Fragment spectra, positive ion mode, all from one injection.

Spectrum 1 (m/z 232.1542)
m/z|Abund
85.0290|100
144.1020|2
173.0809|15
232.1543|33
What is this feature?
Ion formula C11H22NO4+; adduct and structure open. Confidence 1.00. Retention time: 223 s.
Peak formulas, by exact mass: 232.1543: C11H22NO4+ precursor; 173.0809: C8H13O4+ (C3H9N lost); 85.0290: C4H5O2+

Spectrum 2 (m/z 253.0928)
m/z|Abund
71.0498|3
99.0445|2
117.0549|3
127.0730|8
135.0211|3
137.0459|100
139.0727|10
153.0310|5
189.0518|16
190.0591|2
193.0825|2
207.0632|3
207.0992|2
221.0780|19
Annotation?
Ion C10H13N4O4+, likely [M+H]+ of C10H12N4O4; structure open. Confidence 0.99. Retention time: 242 s.
Peak formulas, by exact mass: 137.0459: C5H5N4O+

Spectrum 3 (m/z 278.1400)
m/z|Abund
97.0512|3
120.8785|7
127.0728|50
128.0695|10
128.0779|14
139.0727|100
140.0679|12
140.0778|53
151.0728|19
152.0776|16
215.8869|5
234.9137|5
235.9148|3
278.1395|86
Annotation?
Unassigned. Retention time: 245 s.

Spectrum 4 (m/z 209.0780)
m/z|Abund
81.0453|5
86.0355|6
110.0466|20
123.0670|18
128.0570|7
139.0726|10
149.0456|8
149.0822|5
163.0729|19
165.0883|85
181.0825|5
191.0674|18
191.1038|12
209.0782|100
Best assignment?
Tentative composition C7H9N6O2+. Confidence 0.65. Retention time: 247 s.
Peak formulas, by exact mass: 209.0782: C7H9N6O2+ precursor; 191.0674: C7H7N6O+ (H2O lost); 165.0883: C6H9N6+ (CO2 lost); 163.0729: C6H7N6+ (CH2O2 lost); 149.0456: C6H5N4O+ (CH4N2O lost); 123.0670: C5H7N4+ (C2H2N2O2 lost); 81.0453: C4H5N2+

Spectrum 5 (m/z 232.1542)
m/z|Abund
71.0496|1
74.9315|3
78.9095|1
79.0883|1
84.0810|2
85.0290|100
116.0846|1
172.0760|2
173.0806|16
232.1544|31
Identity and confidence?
Ion formula C11H22NO4+; adduct and structure open. Likely class: Fatty Acyls. Confidence 1.00. Retention time: 247 s.
Peak formulas, by exact mass: 232.1544: C11H22NO4+ precursor; 173.0806: C8H13O4+ (C3H9N lost); 85.0290: C4H5O2+

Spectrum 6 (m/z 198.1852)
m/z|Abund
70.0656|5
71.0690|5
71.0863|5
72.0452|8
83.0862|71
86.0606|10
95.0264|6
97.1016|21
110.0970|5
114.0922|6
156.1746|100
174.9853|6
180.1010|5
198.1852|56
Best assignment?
Ion C12H24NO+, likely [M+H]+ of C12H23NO; structure open. Confidence 0.85. Retention time: 262 s.
Peak formulas, by exact mass: 198.1852: C12H24NO+ precursor; 156.1746: C10H22N+ (C2H2O lost); 114.0922: C6H12NO+ (C6H12 lost); 110.0970: C7H12N+ (C5H12O lost); 97.1016: C7H13+; 86.0606: C4H8NO+; 83.0862: C6H11+; 72.0452: C3H6NO+; 71.0863: C5H11+; 70.0656: C4H8N+

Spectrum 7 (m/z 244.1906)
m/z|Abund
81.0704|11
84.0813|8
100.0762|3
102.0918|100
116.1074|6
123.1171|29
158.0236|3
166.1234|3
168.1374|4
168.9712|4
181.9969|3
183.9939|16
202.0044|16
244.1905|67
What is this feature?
Ion formula C13H26NO3+; adduct and structure open. Confidence 1.00. Retention time: 270 s.
Peak formulas, by exact mass: 244.1905: C13H26NO3+ precursor; 123.1171: C9H15+; 81.0704: C6H9+

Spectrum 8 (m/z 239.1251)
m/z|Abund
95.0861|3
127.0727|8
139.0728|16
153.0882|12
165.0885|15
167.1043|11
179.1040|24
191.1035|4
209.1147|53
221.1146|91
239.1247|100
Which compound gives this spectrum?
Best formula C9H14N6O2 as [M+H]+; not identified further. Retention time: 290 s.
Peak formulas, by exact mass: 239.1247: C9H15N6O2+ precursor; 221.1146: C9H13N6O+ (H2O lost); 209.1147: C8H13N6O+ (CH2O lost); 191.1035: C8H11N6+ (CH4O2 lost); 179.1040: C7H11N6+ (C2H4O2 lost); 167.1043: C6H11N6+ (C3H4O2 lost); 165.0885: C6H9N6+ (C3H6O2 lost)

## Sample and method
Organism listed for the study: Streptomyces
Acquired on: Q Exactive
Extract: methanol
Project: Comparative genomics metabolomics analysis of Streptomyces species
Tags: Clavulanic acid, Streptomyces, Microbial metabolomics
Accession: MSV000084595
